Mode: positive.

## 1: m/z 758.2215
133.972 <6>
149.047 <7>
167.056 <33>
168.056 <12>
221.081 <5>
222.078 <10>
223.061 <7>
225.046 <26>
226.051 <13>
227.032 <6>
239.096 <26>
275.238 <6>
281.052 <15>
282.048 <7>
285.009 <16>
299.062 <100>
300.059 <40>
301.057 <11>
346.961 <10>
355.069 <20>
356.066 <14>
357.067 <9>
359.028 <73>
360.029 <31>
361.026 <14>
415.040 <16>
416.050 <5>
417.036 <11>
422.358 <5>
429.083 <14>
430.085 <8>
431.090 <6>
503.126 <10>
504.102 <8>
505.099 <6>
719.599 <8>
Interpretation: Not annotated. tR 11.6 min.

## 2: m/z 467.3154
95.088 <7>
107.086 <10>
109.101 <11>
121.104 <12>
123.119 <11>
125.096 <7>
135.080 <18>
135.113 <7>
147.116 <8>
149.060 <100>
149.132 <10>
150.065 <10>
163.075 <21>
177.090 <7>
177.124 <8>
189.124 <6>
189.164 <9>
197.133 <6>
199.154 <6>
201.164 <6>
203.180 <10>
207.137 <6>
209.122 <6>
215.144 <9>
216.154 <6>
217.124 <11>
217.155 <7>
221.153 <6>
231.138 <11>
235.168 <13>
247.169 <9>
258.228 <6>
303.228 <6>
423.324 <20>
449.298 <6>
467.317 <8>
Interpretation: Composition C30H43O4+; not identified further. Confidence 0.99. tR 6.5 min.
Assigned peaks: 107.086 C8H11+ | 109.101 C8H13+ | 125.096 C8H13O+ | 135.080 C9H11O+ | 147.116 C11H15+ | 149.060 C9H9O2+ | 149.132 C11H17+ | 163.075 C10H11O2+ | 177.090 C11H13O2+ | 189.164 C14H21+ | 201.164 C15H21+ | 203.180 C15H23+ | 207.137 C13H19O2+ | 221.153 C14H21O2+ | 231.138 C15H19O2+ | 235.168 C15H23O2+ | 247.169 C16H23O2+ | 423.324 C29H43O2+ (loss of CO2) | 467.317 C30H43O4+ precursor

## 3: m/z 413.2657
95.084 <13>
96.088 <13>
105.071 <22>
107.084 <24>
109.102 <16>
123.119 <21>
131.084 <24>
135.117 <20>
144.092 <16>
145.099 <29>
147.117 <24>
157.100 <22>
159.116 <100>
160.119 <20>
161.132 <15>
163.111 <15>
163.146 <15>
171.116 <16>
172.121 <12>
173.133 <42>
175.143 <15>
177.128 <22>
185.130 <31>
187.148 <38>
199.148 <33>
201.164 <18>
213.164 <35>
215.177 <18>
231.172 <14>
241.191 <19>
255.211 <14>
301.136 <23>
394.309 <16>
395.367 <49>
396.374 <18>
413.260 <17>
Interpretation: C24H38NaO4+; most likely C24H38O4 as [M+Na]+. No structure assigned. Confidence 0.91. tR 8.4 min.
Assigned peaks: 109.102 C8H13+ | 135.117 C10H15+ | 147.117 C11H15+ | 157.100 C12H13+ | 159.116 C12H15+ | 161.132 C12H17+ | 163.111 C11H15O+ | 171.116 C13H15+ | 173.133 C13H17+ | 177.128 C12H17O+ | 187.148 C14H19+ | 199.148 C15H19+ | 201.164 C15H21+ | 213.164 C16H21+ | 231.172 C14H24NaO+ (loss of C10H14O3) | 255.211 C19H27+ (loss of C5H11NaO4)

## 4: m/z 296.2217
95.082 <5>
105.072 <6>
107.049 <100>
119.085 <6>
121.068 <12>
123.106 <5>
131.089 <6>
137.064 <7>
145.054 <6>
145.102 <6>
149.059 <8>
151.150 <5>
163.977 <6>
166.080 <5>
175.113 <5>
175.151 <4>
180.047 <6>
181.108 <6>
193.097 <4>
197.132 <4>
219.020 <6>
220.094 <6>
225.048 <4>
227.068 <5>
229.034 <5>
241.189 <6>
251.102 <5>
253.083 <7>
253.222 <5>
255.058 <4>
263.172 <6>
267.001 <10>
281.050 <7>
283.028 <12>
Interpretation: Composition C17H30NO3+; not identified further. Confidence 0.96. tR 5.7 min.
Assigned peaks: 107.049 C7H7O+ (loss of C10H23NO2) | 119.085 C9H11+ (loss of C8H19NO3) | 149.059 C9H9O2+ (loss of C8H21NO) | 197.132 C15H17+ (loss of C2H13NO3)

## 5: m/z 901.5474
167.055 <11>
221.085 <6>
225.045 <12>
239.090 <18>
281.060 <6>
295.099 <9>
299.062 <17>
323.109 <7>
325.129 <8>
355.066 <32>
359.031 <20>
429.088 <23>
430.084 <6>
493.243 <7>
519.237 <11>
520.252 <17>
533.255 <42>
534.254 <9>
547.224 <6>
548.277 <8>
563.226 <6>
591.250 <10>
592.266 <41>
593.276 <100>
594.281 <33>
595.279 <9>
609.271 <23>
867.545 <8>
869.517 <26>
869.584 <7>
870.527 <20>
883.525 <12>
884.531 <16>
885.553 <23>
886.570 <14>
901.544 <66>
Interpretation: Composition C55H73N4O7+; not identified further. Likely class: Tetrapyrroles and derivatives. Confidence 0.93. tR 9.7 min.
Assigned peaks: 167.055 C5H11O6+ | 239.090 C10H13N3O4+• | 299.062 C10H11N4O7+ | 355.066 C16H11N4O6+ | 493.243 C27H33N4O5+ | 520.252 C37H32N2O+• | 547.224 C34H31N2O5+ | 563.226 C33H31N4O5+ | 591.250 C36H35N2O6+ | 592.266 C37H38NO6+ | 593.276 C35H37N4O5+ | 609.271 C35H37N4O6+ | 869.517 C54H69N4O6+ (loss of CH4O) | 870.527 C54H70N4O6+• | 901.544 C55H73N4O7+ precursor

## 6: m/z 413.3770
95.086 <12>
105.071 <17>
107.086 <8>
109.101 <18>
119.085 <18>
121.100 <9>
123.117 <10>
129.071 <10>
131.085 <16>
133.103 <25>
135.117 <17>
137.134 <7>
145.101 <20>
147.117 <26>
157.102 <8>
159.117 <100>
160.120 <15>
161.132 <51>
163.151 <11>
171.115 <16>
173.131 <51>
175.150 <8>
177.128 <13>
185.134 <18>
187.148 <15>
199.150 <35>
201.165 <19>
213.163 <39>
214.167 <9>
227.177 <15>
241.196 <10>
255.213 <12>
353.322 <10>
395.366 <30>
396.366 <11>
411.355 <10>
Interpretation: Composition C29H49O+; not identified further. Likely class: Steroids and steroid derivatives. Confidence 0.99. tR 8.5 min.
Assigned peaks: 95.086 C7H11+ | 107.086 C8H11+ | 109.101 C8H13+ | 119.085 C9H11+ | 123.117 C9H15+ | 131.085 C10H11+ | 135.117 C10H15+ | 145.101 C11H13+ | 147.117 C11H15+ | 157.102 C12H13+ | 159.117 C12H15+ | 161.132 C12H17+ | 173.131 C13H17+ | 177.128 C12H17O+ | 187.148 C14H19+ | 213.163 C16H21+ | 241.196 C18H25+ (loss of C11H24O) | 353.322 C26H41+ (loss of C3H8O) | 395.366 C29H47+ (loss of H2O)

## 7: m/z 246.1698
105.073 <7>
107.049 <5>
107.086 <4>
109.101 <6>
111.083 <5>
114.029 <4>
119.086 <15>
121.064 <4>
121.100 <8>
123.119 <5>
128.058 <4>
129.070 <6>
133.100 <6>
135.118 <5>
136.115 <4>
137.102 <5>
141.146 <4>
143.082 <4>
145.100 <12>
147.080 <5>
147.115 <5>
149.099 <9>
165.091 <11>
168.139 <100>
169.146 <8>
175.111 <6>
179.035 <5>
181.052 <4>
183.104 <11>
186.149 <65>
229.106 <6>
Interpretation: Composition C12H24NO4+; not identified further. Confidence 0.98. tR 2.9 min.
Assigned peaks: 107.049 C7H7O+ (loss of C5H17NO3) | 109.101 C8H13+ (loss of C4H11NO4) | 119.086 C9H11+ (loss of C3H13NO4) | 121.064 C8H9O+ (loss of C4H15NO3) | 129.070 C10H9+ (loss of C2H15NO4) | 135.118 C10H15+ (loss of C2H9NO4) | 147.080 C10H11O+ (loss of C2H13NO3) | 165.091 C10H13O2+ (loss of C2H11NO2) | 168.139 C10H18NO+ (loss of C2H6O3) | 175.111 C12H15O+ (loss of H9NO3) | 186.149 C10H20NO2+ (loss of C2H4O2)

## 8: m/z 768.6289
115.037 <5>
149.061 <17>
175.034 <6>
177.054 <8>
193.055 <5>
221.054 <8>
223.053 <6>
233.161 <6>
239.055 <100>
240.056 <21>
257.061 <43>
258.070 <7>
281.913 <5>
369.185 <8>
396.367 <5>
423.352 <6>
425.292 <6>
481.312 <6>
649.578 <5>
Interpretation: No annotation. tR 10.9 min.

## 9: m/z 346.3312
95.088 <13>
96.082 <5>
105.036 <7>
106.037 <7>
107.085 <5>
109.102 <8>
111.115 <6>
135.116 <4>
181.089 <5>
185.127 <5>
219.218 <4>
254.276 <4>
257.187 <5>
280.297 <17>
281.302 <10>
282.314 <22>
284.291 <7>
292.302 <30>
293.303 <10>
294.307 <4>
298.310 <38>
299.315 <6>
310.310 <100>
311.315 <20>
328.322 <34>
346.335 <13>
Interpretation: C20H44NO3+; most likely C20H43NO3 as [M+H]+. No structure assigned. Confidence 0.97. tR 6.1 min.
Assigned peaks: 96.082 C6H10N+ | 107.085 C8H11+ | 109.102 C8H13+ | 135.116 C10H15+ | 282.314 C19H40N+ (loss of CH2O2 + H2O) | 298.310 C19H40NO+ (loss of CH4O2) | 310.310 C20H40NO+ (loss of 2 H2O) | 328.322 C20H42NO2+ (loss of H2O) | 346.335 C20H44NO3+ precursor

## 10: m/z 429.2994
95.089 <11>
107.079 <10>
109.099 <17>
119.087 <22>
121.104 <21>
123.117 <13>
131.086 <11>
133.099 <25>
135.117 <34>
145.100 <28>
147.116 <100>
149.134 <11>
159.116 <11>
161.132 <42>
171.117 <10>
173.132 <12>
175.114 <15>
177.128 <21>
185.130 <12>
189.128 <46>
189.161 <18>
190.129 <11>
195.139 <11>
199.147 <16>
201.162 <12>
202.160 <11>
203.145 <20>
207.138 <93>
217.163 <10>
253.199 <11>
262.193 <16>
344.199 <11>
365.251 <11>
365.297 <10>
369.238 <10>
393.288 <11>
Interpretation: Composition C27H41O4+; not identified further. Confidence 0.98. tR 5.4 min.
Assigned peaks: 123.117 C9H15+ | 131.086 C10H11+ | 135.117 C10H15+ | 147.116 C11H15+ | 159.116 C12H15+ | 161.132 C12H17+ | 171.117 C13H15+ | 173.132 C13H17+ | 177.128 C12H17O+ | 195.139 C12H19O2+ | 199.147 C15H19+ | 207.138 C13H19O2+ | 262.193 C17H26O2+• | 344.199 C21H28O4+•

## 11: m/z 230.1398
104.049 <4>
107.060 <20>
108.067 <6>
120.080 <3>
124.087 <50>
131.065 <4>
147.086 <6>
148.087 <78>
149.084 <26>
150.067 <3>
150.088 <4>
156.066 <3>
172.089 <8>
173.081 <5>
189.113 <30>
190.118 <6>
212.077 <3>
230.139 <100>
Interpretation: Composition C12H16N5+; not identified further. Likely class: Diazines. Confidence 1.00. tR 12.3 min.
Assigned peaks: 104.049 C7H6N+ (loss of C5H10N4) | 107.060 C6H7N2+ (loss of C6H9N3) | 120.080 C8H10N+ (loss of C4H6N4) | 124.087 C6H10N3+ (loss of C6H6N2) | 148.087 C8H10N3+ (loss of C4H6N2) | 189.113 C10H13N4+ (loss of C2H3N) | 230.139 C12H16N5+ precursor

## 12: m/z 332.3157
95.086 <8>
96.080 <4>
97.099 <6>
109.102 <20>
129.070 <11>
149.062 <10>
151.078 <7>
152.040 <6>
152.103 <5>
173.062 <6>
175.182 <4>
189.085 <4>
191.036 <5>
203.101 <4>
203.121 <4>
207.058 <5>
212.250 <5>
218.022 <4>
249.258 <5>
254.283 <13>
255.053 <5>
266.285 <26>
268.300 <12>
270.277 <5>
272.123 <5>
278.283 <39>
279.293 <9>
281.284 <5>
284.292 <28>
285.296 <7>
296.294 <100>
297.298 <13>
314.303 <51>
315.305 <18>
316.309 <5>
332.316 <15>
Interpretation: C19H42NO3+; most likely C19H41NO3 as [M+H]+. No structure assigned. Confidence 0.94. tR 5.8 min.
Assigned peaks: 95.086 C7H11+ | 96.080 C6H10N+ | 109.102 C8H13+ | 249.258 C18H33+ (loss of CH9NO3) | 254.283 C17H36N+ (loss of C2H6O3) | 266.285 C18H36N+ (loss of CH6O3) | 268.300 C18H38N+ (loss of CH2O2 + H2O) | 278.283 C19H36N+ (loss of 3 H2O) | 296.294 C19H38NO+ (loss of 2 H2O) | 332.316 C19H42NO3+ precursor

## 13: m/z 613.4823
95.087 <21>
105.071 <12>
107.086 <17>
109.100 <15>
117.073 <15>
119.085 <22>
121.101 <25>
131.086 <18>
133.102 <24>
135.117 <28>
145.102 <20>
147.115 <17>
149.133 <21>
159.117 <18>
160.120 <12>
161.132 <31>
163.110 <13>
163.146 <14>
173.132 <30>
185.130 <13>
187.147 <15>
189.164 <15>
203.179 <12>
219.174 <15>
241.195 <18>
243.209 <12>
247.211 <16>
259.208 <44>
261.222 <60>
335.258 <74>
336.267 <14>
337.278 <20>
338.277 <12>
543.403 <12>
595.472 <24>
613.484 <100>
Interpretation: C39H65O5+; most likely C39H64O5 as [M+H]+. No structure assigned. Likely class: Glycerolipids. Confidence 0.94. tR 8.3 min.
Assigned peaks: 107.086 C8H11+ | 119.085 C9H11+ | 121.101 C9H13+ | 131.086 C10H11+ | 135.117 C10H15+ | 149.133 C11H17+ | 159.117 C12H15+ | 161.132 C12H17+ | 173.132 C13H17+ | 189.164 C14H21+ | 203.179 C15H23+ | 219.174 C15H23O+ | 241.195 C18H25+ | 261.222 C18H29O+ | 335.258 C21H35O3+ | 336.267 C21H36O3+• | 543.403 C34H55O5+ (loss of C5H10) | 595.472 C39H63O4+ (loss of H2O) | 613.484 C39H65O5+ precursor

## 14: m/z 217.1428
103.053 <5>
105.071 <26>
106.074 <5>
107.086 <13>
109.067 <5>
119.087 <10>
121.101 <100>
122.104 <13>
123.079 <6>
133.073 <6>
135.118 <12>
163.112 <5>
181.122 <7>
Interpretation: Composition C11H21O4+; not identified further. Another ion of the same compound would help confirm this. Confidence 0.98. tR 2.6 min.
Assigned peaks: 103.053 C8H7+ (loss of C3H14O4) | 107.086 C8H11+ (loss of C3H10O4) | 121.101 C9H13+ (loss of C2H8O4) | 135.118 C10H15+ (loss of CH6O4) | 163.112 C11H15O+ (loss of 3 H2O) | 181.122 C11H17O2+ (loss of 2 H2O)

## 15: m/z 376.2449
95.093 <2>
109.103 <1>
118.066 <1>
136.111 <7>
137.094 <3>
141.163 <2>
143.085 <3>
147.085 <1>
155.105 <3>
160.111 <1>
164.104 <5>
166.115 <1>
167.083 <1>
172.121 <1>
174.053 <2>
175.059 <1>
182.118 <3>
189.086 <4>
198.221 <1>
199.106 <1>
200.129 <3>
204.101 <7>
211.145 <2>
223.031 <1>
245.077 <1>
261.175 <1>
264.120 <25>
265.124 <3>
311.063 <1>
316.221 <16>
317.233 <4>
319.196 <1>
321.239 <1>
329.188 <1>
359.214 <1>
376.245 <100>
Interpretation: Composition C20H35NNaO4+; not identified further. Another ion of the same compound would help confirm this. Confidence 0.92. tR 6.8 min.
Assigned peaks: 118.066 C8H8N+ | 136.111 C9H14N+ | 137.094 C7H14NaO+ | 143.085 C11H11+ | 160.111 C11H14N+ | 164.104 C8H15NNaO+ | 174.053 C8H9NNaO2+ | 182.118 C10H16NO2+ (loss of C10H19NaO2) | 198.221 C13H28N+ (loss of C7H7NaO4) | 264.120 C12H19NNaO4+ (loss of C8H16) | 321.239 C18H34NaO3+ (loss of C2HNO) | 376.245 C20H35NNaO4+ precursor

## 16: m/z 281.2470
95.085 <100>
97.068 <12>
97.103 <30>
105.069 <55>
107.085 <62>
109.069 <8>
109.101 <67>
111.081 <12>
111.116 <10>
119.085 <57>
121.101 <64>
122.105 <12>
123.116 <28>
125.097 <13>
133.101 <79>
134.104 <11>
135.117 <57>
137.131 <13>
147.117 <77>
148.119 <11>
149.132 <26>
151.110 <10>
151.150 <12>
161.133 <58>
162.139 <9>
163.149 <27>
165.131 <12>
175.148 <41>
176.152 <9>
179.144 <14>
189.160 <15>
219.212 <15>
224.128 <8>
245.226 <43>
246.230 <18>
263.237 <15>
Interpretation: Composition C18H33O2+; not identified further. Likely class: Fatty Acyls. Confidence 1.00. tR 7.4 min.
Assigned peaks: 95.085 C7H11+ (loss of C11H22O2) | 105.069 C8H9+ (loss of C10H24O2) | 107.085 C8H11+ (loss of C10H22O2) | 109.101 C8H13+ (loss of C10H20O2) | 111.081 C7H11O+ (loss of C11H22O) | 111.116 C8H15+ (loss of C10H18O2) | 119.085 C9H11+ (loss of C9H22O2) | 121.101 C9H13+ (loss of C9H20O2) | 123.116 C9H15+ (loss of C9H18O2) | 133.101 C10H13+ (loss of C8H20O2) | 135.117 C10H15+ (loss of C8H18O2) | 147.117 C11H15+ (loss of C7H18O2) | 149.132 C11H17+ (loss of C7H16O2) | 163.149 C12H19+ (loss of C6H14O2) | 219.212 C16H27+ (loss of C2H6O2) | 245.226 C18H29+ (loss of 2 H2O) | 263.237 C18H31O+ (loss of H2O)

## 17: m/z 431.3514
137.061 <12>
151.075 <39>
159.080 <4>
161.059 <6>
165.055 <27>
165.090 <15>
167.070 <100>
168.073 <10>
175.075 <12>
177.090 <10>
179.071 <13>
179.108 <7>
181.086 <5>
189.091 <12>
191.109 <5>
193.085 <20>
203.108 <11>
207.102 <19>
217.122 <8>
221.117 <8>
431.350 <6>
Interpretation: Best ion formula, uncertain: C28H47O3+. Confidence 0.72. tR 9.2 min.
Assigned peaks: 137.061 C8H9O2+ | 151.075 C9H11O2+ | 159.080 C11H11O+ | 161.059 C10H9O2+ | 165.055 C9H9O3+ | 165.090 C10H13O2+ | 167.070 C9H11O3+ | 175.075 C11H11O2+ | 177.090 C11H13O2+ | 179.071 C10H11O3+ | 181.086 C10H13O3+ | 189.091 C12H13O2+ | 193.085 C11H13O3+ | 207.102 C12H15O3+ | 217.122 C14H17O2+ | 221.117 C13H17O3+ | 431.350 C28H47O3+ precursor

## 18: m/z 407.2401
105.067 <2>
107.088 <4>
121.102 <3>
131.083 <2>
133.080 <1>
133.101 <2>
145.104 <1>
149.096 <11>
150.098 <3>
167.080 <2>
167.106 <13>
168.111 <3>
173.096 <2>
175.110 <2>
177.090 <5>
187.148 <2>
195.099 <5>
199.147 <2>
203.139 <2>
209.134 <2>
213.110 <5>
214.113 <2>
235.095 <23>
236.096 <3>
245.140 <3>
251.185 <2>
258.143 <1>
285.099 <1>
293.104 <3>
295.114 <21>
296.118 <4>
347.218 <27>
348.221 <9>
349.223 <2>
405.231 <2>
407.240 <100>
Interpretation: C21H36NaO6+; most likely C21H36O6 as [M+Na]+. No structure assigned. Confidence 0.95. tR 6.6 min.
Assigned peaks: 121.102 C9H13+ | 133.101 C10H13+ | 149.096 C10H13O+ | 167.106 C10H15O2+ | 173.096 C12H13O+ | 177.090 C11H13O2+ | 187.148 C14H19+ | 195.099 C9H16NaO3+ | 199.147 C15H19+ | 203.139 C12H20NaO+ | 213.110 C9H18NaO4+ (loss of C12H18O2) | 235.095 C11H16NaO4+ (loss of C10H20O2) | 251.185 C12H27O5+ (loss of C9H9NaO) | 295.114 C13H20NaO6+ (loss of C8H16) | 347.218 C19H32NaO4+ (loss of C2H4O2) | 407.240 C21H36NaO6+ precursor

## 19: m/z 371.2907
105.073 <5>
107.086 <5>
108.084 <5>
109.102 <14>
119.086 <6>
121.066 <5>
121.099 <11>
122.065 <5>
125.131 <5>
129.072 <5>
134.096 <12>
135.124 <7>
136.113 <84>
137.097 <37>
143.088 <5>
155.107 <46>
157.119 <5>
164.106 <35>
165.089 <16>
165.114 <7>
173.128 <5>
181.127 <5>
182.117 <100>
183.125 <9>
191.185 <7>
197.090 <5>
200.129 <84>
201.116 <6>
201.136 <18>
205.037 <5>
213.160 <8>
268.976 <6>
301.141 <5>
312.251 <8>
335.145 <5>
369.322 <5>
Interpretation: C20H39N2O4+; most likely C20H35NO4 as [M+NH4]+. No structure assigned. Likely class: Fatty Acyls. Confidence 0.94. tR 6.9 min.
Assigned peaks: 107.086 C8H11+ | 109.102 C8H13+ | 119.086 C9H11+ | 121.066 C8H9O+ | 134.096 C9H12N+ | 137.097 C9H13O+ | 155.107 C9H15O2+ | 164.106 C10H14NO+ | 173.128 C8H17N2O2+ (loss of C12H22O2) | 182.117 C10H16NO2+ (loss of C10H23NO2) | 200.129 C10H18NO3+ (loss of C10H21NO) | 213.160 C11H21N2O2+ (loss of C9H18O2)

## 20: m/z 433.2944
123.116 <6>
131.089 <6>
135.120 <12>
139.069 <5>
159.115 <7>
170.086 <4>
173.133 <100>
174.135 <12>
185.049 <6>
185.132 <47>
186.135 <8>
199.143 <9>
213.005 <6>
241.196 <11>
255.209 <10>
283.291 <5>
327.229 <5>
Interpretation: Composition C26H41O5+; not identified further. Confidence 0.91. tR 6.6 min.
Structure candidates, most likely first: CCC(C)(C)C(=O)OC1CC(C)C=C2C=CC(C)C(CCC3CC(O)C(C)C(=O)O3)C21 as [M+H]+, p=0.10 | Simvastatin 4'-Methyl Ether, CCC(C)(C)C(=O)OC1CC(C)C=C2C=CC(C)C(CCC3CC(OC)CC(=O)O3)C21 as [M+H]+, p=0.06 | CCC(C)(C)C(=O)OC1CC(C)C(C)=C2C=CC(C)C(CCC3CC(O)CC(=O)O3)C21 as [M+H]+, p=0.06 | CCC(C)(C)C(=O)OC1CC(C)C=C2C=CC(C)C(CCC(O)CC(O)CC(=O)OC)C21 as [M+H-H2O]+, p=0.05 | CC(C)c1ccc2c(c1)CCC1C(C)(C(=O)OCCOCCOCCO)CCCC21C as [M+H]+, p=0.05 | something else, p=0.68
Assigned peaks: 123.116 C9H15+ | 173.133 C13H17+ | 185.132 C14H17+ | 241.196 C18H25+ (loss of C8H16O5) | 255.209 C19H27+ (loss of C7H14O5)

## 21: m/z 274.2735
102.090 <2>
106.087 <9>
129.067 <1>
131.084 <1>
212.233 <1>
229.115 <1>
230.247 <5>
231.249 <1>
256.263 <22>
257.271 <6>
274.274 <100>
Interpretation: Composition C16H36NO2+; not identified further. Likely class: Fatty Acyls. Confidence 1.00. tR 4.9 min.
Assigned peaks: 230.247 C14H32NO+ (loss of C2H4O) | 256.263 C16H34NO+ (loss of H2O) | 274.274 C16H36NO2+ precursor

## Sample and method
Organism: Atta texana
Instrument: maXis
Sample: setting: fungus garden layer C; method: C18 reversed phase LC, maXis Q-TOF, ESI positive; extract: dichloromethane-methanol (2:1); material: fungus garden
Data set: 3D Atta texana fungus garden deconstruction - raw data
Keywords: Atta texana, Fungus-growing Atta texana
Accession: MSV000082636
